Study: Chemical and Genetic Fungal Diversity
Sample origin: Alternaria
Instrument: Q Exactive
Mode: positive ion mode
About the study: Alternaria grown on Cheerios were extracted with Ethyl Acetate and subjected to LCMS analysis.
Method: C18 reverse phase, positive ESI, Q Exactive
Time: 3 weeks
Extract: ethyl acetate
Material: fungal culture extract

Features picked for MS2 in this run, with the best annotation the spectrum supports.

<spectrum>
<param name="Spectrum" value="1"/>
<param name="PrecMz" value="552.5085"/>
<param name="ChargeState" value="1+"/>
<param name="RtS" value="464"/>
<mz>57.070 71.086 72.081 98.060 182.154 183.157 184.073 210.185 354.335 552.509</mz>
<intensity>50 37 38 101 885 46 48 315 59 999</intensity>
<ann>"C4H9+" "C5H11+" "C4H10N+" "C5H8NO+" "C11H20NO+" "" "" "C13H24NO+" "C22H44NO2+" "precursor"</ann>
</spectrum>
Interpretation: Formula only (level 4): C33H65N3O3, [M+H]+.

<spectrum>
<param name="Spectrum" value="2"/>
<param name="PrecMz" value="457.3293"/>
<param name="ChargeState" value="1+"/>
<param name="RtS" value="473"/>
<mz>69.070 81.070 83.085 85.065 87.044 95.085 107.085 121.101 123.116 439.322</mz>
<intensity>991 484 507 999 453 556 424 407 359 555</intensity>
<ann>"C5H9+" "C6H9+" "C6H11+" "C5H9O+" "" "C7H11+" "C8H11+" "C9H13+" "C9H15+" ""</ann>
</spectrum>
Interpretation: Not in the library, but it fragments like Ergosterol peroxide (CC(C)C(C)C=CC(C)C1CCC2C1(C)CCC1C23C=CC2(CC(O)CCC12C)OO3) offset by +27.9949 = +CO. Formula C29H44O4, [M+H]+. Treat the relationship as a lead only.

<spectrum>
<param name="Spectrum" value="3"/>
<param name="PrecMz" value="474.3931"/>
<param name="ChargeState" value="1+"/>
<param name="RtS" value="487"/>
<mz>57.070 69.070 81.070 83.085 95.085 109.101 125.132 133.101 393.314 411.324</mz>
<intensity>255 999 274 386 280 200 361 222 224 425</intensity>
<ann>"C4H9+" "C5H9+" "C6H9+" "C6H11+" "C7H11+" "C8H13+" "C9H17+" "C10H13+" "C28H41O+ loss of C2H11NO2" "C28H43O2+ loss of C2H9NO"</ann>
</spectrum>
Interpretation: Ion C30H52NO3+, likely [M+NH4]+ of C30H48O3; structure open. (p = 0.77)

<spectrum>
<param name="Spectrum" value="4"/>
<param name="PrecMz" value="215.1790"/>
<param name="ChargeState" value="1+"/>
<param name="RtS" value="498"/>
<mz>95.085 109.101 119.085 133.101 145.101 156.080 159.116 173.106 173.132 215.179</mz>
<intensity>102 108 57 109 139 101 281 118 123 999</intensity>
<ann>"C7H11+" "C8H13+" "C9H11+ loss of C7H12" "C10H13+ loss of C6H10" "C11H13+ loss of C5H10" "" "C12H15+ loss of C4H8" "" "C13H17+ loss of C3H6" "precursor"</ann>
</spectrum>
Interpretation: Composition C16H23+; not identified further. (p = 1.00)

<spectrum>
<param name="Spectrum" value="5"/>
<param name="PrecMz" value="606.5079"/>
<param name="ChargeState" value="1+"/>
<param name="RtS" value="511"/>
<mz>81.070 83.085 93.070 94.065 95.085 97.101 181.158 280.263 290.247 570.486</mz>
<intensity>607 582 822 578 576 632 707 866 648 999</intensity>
<ann>"C6H9+" "C6H11+" "C7H9+" "C6H8N+" "C7H11+" "C7H13+" "C12H21O+" "C18H34NO+" "C19H32NO+" "C37H64NO3+ loss of 2 H2O"</ann>
</spectrum>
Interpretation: The ion is best explained as C37H68NO5+.
